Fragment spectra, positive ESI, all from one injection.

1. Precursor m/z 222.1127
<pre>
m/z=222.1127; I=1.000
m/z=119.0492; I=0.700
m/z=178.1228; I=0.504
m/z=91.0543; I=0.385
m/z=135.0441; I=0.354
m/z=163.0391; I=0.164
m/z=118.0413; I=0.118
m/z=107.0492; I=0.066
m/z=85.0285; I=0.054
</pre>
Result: The ion is C12H16NO3+. tR 3.2 min.

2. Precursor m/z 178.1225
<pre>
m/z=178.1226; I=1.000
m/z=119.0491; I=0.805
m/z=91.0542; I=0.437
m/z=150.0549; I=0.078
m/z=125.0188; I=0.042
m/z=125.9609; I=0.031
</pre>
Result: The ion is C11H16NO+. tR 2.4 min.
Chance of each structure for C11H16NO [M]+: 12% [(E)-2-(4-hydroxyphenyl)ethenyl]-trimethylazanium, C[N+](C)(C)C=Cc1ccc(O)cc1 | 10% trimethyl(phenacyl)azanium, C[N+](C)(C)CC(=O)c1ccccc1 | 6% trimethyl-(4-methylbenzoyl)azanium, Cc1ccc(C(=O)[N+](C)(C)C)cc1 | 5% (2-formylphenyl)methyl-trimethylazanium, C[N+](C)(C)Cc1ccccc1C=O | 67% none of these

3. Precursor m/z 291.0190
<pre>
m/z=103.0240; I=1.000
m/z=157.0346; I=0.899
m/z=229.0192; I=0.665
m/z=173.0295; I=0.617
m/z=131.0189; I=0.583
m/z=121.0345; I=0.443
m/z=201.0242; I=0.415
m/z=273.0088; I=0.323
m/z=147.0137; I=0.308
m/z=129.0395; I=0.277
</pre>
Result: No annotation. tR 2.4 min.

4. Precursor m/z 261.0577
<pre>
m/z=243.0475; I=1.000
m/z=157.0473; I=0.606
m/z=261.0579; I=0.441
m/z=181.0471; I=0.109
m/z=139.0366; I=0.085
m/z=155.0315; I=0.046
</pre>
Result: C8H14NaO8+; most likely C8H14O8 as [M+Na]+. No structure assigned. tR 2.6 min.
Chance of each structure for C8H14O8 [M+Na]+: 29% 3-Deoxy-manno-oct-2-ulosonic acid, O=C(O)C1(O)CC(O)C(O)C(C(O)CO)O1 | 4% O=C(O)C1(O)CC(O)C(C(O)C(O)CO)O1 | 3% CC(O)C(O)C(O)C(O)C(O)C(=O)C(=O)O (in silico) | 64% none of these

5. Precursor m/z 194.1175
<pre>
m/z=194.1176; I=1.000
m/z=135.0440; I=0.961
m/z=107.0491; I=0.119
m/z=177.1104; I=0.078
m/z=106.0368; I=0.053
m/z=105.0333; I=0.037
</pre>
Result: The ion is C11H16NO2+. tR 2.4 min.

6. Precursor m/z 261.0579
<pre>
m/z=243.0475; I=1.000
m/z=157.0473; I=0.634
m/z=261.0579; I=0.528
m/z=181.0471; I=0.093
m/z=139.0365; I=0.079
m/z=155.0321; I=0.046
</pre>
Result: C8H14NaO8+; most likely C8H14O8 as [M+Na]+. No structure assigned. tR 2.8 min.
Chance of each structure for C8H14O8 [M+Na]+: 29% 3-Deoxy-manno-oct-2-ulosonic acid, O=C(O)C1(O)CC(O)C(O)C(C(O)CO)O1 | 4% O=C(O)C1(O)CC(O)C(C(O)C(O)CO)O1 | 3% CC(O)C(O)C(O)C(O)C(O)C(=O)C(=O)O (in silico) | 64% none of these

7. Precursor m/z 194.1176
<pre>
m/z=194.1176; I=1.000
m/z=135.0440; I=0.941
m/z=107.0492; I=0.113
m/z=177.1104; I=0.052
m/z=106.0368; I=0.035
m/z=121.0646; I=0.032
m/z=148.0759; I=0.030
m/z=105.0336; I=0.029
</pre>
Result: The ion is C11H16NO2+. tR 2.7 min.

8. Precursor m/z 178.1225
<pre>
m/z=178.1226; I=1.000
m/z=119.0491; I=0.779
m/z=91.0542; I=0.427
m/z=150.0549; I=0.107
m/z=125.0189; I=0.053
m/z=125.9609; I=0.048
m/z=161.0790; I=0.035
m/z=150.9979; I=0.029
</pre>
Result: The ion is C11H16NO+. tR 2.6 min.
Chance of each structure for C11H16NO [M]+: 12% [(E)-2-(4-hydroxyphenyl)ethenyl]-trimethylazanium, C[N+](C)(C)C=Cc1ccc(O)cc1 | 10% trimethyl(phenacyl)azanium, C[N+](C)(C)CC(=O)c1ccccc1 | 6% trimethyl-(4-methylbenzoyl)azanium, Cc1ccc(C(=O)[N+](C)(C)C)cc1 | 5% (2-formylphenyl)methyl-trimethylazanium, C[N+](C)(C)Cc1ccccc1C=O | 67% none of these

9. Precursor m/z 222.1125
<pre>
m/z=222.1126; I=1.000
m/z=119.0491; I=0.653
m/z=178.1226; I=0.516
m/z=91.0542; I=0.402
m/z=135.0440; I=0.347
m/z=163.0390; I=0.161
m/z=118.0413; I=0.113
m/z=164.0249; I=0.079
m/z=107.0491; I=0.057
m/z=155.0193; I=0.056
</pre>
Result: The ion is C12H16NO3+. tR 2.4 min.

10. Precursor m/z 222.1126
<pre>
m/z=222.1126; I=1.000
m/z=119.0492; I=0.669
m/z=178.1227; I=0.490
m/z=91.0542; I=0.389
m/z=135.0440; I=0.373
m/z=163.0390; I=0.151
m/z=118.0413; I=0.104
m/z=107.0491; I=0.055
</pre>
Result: The ion is C12H16NO3+. tR 2.9 min.

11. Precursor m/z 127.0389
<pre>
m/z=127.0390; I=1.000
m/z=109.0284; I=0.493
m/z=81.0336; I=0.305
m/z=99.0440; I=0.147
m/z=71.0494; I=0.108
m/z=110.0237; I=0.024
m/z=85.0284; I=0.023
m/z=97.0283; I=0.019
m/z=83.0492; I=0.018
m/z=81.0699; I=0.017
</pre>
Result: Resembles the [M+H]+ spectrum of a known compound (Cc1cc(O)c(C)o1, m/z 113.0597); the precursor differs by +O -H2. Ion C6H7O3+, neutral C6H6O3. Suggests CH2 oxidized to a carbonyl. The link is tentative. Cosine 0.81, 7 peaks. tR 2.2 min.

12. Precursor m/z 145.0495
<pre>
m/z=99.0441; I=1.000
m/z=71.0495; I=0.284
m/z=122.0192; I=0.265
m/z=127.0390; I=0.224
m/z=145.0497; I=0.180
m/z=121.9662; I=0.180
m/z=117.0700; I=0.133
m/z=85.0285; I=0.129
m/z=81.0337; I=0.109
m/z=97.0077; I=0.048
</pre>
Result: The ion is C6H9O4+. tR 2.8 min.

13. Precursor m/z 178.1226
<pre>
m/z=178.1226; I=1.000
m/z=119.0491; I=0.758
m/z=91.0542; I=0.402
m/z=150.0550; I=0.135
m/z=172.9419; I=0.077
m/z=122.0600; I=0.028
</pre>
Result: The ion is C11H16NO+. tR 2.3 min.
Chance of each structure for C11H16NO [M]+: 12% [(E)-2-(4-hydroxyphenyl)ethenyl]-trimethylazanium, C[N+](C)(C)C=Cc1ccc(O)cc1 | 10% trimethyl(phenacyl)azanium, C[N+](C)(C)CC(=O)c1ccccc1 | 6% trimethyl-(4-methylbenzoyl)azanium, Cc1ccc(C(=O)[N+](C)(C)C)cc1 | 5% (2-formylphenyl)methyl-trimethylazanium, C[N+](C)(C)Cc1ccccc1C=O | 67% none of these

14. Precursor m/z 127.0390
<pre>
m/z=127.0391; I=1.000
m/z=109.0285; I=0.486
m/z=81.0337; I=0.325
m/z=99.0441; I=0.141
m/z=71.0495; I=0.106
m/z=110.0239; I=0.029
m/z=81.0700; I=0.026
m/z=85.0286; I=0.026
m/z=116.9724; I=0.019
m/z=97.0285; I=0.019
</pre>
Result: Level 3: related to the [M+H]+ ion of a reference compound, Cc1cc(O)c(C)o1, with +O -H2 (+13.9793 Da). That gives C6H6O3 ([M+H]+). Likely change: CH2 oxidized to a carbonyl. The scaffold is a hypothesis. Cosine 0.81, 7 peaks. tR 3.1 min.

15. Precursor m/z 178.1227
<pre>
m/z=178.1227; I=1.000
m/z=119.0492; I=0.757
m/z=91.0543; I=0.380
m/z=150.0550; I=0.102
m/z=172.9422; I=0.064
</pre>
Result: The ion is C11H16NO+. tR 3.0 min.
Chance of each structure for C11H16NO [M]+: 12% [(E)-2-(4-hydroxyphenyl)ethenyl]-trimethylazanium, C[N+](C)(C)C=Cc1ccc(O)cc1 | 10% trimethyl(phenacyl)azanium, C[N+](C)(C)CC(=O)c1ccccc1 | 6% trimethyl-(4-methylbenzoyl)azanium, Cc1ccc(C(=O)[N+](C)(C)C)cc1 | 5% (2-formylphenyl)methyl-trimethylazanium, C[N+](C)(C)Cc1ccccc1C=O | 67% none of these

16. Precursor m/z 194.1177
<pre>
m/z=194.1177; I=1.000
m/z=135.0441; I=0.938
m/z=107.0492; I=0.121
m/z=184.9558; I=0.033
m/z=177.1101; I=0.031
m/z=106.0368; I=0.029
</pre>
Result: The ion is C11H16NO2+. tR 3.0 min.

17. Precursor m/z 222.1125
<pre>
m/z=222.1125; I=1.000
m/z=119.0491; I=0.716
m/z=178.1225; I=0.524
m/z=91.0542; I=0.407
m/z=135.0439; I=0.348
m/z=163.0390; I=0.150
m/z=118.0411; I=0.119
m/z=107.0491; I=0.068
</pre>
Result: The ion is C12H16NO3+. tR 2.3 min.

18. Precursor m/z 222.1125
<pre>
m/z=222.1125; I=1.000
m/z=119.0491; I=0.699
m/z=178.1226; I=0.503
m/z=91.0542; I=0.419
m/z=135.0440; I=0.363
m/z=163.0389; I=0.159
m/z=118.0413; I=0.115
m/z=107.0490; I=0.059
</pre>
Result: The ion is C12H16NO3+. tR 2.6 min.

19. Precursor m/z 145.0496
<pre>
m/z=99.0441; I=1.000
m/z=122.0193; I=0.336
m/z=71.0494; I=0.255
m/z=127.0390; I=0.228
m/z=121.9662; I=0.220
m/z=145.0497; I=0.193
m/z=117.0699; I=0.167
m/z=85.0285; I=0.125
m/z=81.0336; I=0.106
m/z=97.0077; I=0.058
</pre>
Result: The ion is C6H9O4+. tR 2.9 min.

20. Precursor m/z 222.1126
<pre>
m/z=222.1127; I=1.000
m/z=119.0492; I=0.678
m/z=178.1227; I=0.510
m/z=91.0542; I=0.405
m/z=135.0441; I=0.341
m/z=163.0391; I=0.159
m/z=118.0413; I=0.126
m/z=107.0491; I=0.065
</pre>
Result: The ion is C12H16NO3+. tR 2.7 min.

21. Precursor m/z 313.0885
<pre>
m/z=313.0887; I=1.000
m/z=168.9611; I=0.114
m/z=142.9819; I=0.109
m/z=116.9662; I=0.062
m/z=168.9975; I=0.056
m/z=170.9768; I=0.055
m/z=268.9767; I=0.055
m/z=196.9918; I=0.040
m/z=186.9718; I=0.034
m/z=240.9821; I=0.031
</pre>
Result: No annotation. tR 2.4 min.

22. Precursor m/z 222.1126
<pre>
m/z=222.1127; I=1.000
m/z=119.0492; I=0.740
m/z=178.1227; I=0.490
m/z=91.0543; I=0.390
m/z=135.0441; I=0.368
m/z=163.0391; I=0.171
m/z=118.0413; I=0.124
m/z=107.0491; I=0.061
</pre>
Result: The ion is C12H16NO3+. tR 3.0 min.

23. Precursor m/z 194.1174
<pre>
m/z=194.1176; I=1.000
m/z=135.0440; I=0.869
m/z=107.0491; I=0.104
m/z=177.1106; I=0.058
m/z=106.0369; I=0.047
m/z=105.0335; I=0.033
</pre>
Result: The ion is C11H16NO2+. tR 2.5 min.

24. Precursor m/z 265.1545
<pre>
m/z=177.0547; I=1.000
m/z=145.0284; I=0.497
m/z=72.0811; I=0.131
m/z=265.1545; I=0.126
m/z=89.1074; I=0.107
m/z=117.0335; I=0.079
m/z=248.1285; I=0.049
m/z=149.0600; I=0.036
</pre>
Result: Neutral formula C14H20N2O3 ([M+H]+); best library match Feruloylputrescine, SMILES c1c(C=CC(=O)NCCCCN)ccc(O)c1OC. Stereochemistry is not determined. Belongs to Phenylpropanoids and polyketides > Cinnamic acids and derivatives. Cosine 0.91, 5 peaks. tR 2.3 min.

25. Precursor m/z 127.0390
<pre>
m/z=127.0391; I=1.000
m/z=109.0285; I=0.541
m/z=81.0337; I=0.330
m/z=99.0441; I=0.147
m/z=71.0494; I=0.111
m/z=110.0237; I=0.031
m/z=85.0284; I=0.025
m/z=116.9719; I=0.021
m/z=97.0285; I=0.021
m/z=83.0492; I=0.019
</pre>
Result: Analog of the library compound (Cc1cc(O)c(C)o1); mass difference +13.9793, +O -H2. Ion C6H7O3+, neutral C6H6O3. Likely change: CH2 oxidized to a carbonyl. Treat the relationship as a lead only. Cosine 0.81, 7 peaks. Possibly an in-source product of scan 19. tR 2.9 min.

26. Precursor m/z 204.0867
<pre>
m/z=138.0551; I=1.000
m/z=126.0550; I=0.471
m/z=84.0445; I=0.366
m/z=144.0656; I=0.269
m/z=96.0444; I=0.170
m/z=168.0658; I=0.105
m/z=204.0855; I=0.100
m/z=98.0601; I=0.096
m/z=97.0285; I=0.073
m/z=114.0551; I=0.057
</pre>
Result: Neutral formula C8H15NO6 ([M+H-H2O]+); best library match N-acetylglucosamine, SMILES C(O)C1OC(O)C(NC(C)=O)C(O)C1O. The isomer N-Acetyl-D-Mannosamine (CC(O)=NC(C=O)C(O)C(O)C(O)CO) fits about as well. (Organic oxygen compounds / Organooxygen compounds). tR 2.7 min.

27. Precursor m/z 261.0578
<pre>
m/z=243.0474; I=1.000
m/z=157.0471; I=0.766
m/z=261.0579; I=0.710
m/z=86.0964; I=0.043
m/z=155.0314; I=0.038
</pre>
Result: C8H14NaO8+; most likely C8H14O8 as [M+Na]+. No structure assigned. tR 2.2 min.
Chance of each structure for C8H14O8 [M+Na]+: 29% 3-Deoxy-manno-oct-2-ulosonic acid, O=C(O)C1(O)CC(O)C(O)C(C(O)CO)O1 | 4% O=C(O)C1(O)CC(O)C(C(O)C(O)CO)O1 | 3% CC(O)C(O)C(O)C(O)C(O)C(=O)C(=O)O (in silico) | 64% none of these

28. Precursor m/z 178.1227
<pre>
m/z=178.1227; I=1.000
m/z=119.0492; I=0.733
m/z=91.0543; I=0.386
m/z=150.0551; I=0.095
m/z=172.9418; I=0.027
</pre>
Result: The ion is C11H16NO+. tR 3.2 min.
Chance of each structure for C11H16NO [M]+: 12% [(E)-2-(4-hydroxyphenyl)ethenyl]-trimethylazanium, C[N+](C)(C)C=Cc1ccc(O)cc1 | 10% trimethyl(phenacyl)azanium, C[N+](C)(C)CC(=O)c1ccccc1 | 6% trimethyl-(4-methylbenzoyl)azanium, Cc1ccc(C(=O)[N+](C)(C)C)cc1 | 5% (2-formylphenyl)methyl-trimethylazanium, C[N+](C)(C)Cc1ccccc1C=O | 67% none of these

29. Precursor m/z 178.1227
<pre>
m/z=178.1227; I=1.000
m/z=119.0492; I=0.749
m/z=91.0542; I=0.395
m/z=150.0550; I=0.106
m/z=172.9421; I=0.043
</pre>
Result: The ion is C11H16NO+. tR 2.9 min.
Chance of each structure for C11H16NO [M]+: 12% [(E)-2-(4-hydroxyphenyl)ethenyl]-trimethylazanium, C[N+](C)(C)C=Cc1ccc(O)cc1 | 10% trimethyl(phenacyl)azanium, C[N+](C)(C)CC(=O)c1ccccc1 | 6% trimethyl-(4-methylbenzoyl)azanium, Cc1ccc(C(=O)[N+](C)(C)C)cc1 | 5% (2-formylphenyl)methyl-trimethylazanium, C[N+](C)(C)Cc1ccccc1C=O | 67% none of these

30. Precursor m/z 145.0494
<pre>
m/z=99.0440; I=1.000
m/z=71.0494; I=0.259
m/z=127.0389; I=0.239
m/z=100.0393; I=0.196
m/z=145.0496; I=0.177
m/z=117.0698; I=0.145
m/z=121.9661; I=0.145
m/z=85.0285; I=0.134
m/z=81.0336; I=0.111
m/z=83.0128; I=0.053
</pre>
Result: The ion is C6H9O4+. tR 2.5 min.

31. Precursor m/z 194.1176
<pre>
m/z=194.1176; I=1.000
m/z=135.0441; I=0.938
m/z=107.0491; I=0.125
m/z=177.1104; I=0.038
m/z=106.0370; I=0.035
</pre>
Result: The ion is C11H16NO2+. tR 2.8 min.

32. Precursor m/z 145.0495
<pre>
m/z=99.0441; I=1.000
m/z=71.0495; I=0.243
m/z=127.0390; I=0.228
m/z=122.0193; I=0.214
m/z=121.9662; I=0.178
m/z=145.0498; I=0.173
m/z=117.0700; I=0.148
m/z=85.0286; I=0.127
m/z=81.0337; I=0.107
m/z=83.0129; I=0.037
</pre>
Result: The ion is C6H9O4+. tR 2.6 min.

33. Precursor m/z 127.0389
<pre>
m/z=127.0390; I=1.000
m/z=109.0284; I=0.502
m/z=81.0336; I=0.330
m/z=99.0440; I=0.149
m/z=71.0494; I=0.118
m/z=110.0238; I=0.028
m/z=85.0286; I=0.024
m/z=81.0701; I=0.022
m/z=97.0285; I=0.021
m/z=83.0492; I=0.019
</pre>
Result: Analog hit: a known compound | Cc1cc(O)c(C)o1 | [M+H]+ | delta +13.9793 | +O -H2. Likely C6H6O3, observed as [M+H]+. Suggests CH2 oxidized to a carbonyl. The link is tentative. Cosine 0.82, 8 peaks. Co-elutes with scan 30, which gives this ion as a fragment: possibly formed in the source. tR 2.5 min.

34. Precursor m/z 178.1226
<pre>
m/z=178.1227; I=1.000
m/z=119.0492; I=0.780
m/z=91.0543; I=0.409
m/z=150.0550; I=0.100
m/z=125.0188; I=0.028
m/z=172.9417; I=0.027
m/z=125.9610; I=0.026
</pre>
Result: The ion is C11H16NO+. tR 2.7 min.
Chance of each structure for C11H16NO [M]+: 12% [(E)-2-(4-hydroxyphenyl)ethenyl]-trimethylazanium, C[N+](C)(C)C=Cc1ccc(O)cc1 | 10% trimethyl(phenacyl)azanium, C[N+](C)(C)CC(=O)c1ccccc1 | 6% trimethyl-(4-methylbenzoyl)azanium, Cc1ccc(C(=O)[N+](C)(C)C)cc1 | 5% (2-formylphenyl)methyl-trimethylazanium, C[N+](C)(C)Cc1ccccc1C=O | 67% none of these

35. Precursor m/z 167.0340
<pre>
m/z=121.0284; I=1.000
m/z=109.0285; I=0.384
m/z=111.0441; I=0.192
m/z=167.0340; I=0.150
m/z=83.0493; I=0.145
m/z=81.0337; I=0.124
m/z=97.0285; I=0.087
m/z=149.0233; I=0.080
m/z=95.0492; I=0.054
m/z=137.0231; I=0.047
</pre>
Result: The ion is C8H7O4+. tR 2.7 min.

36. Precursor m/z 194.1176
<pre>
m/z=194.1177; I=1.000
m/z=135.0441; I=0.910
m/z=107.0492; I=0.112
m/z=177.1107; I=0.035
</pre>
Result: The ion is C11H16NO2+. tR 3.1 min.

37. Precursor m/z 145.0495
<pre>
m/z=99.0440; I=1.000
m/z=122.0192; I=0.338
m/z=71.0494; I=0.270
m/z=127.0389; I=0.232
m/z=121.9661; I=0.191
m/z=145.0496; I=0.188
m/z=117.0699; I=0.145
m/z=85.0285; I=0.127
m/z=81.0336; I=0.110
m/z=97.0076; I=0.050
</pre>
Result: The ion is C6H9O4+. tR 2.3 min.

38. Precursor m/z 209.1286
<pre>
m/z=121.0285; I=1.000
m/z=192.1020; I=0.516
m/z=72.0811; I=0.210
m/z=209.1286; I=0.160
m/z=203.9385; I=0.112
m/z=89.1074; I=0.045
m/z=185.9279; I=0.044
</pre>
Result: The ion is C11H17N2O2+. Class: Benzene and substituted derivatives. tR 3.0 min.

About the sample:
Species: Solanum lycopersicum
MS platform: Q Exactive
Method: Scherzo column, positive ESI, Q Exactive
Extract: methanol-water (1:1)
Time: 3 days post planting
Material: Seedling
Project: Tomato Endophyte Positive Mode
Accession: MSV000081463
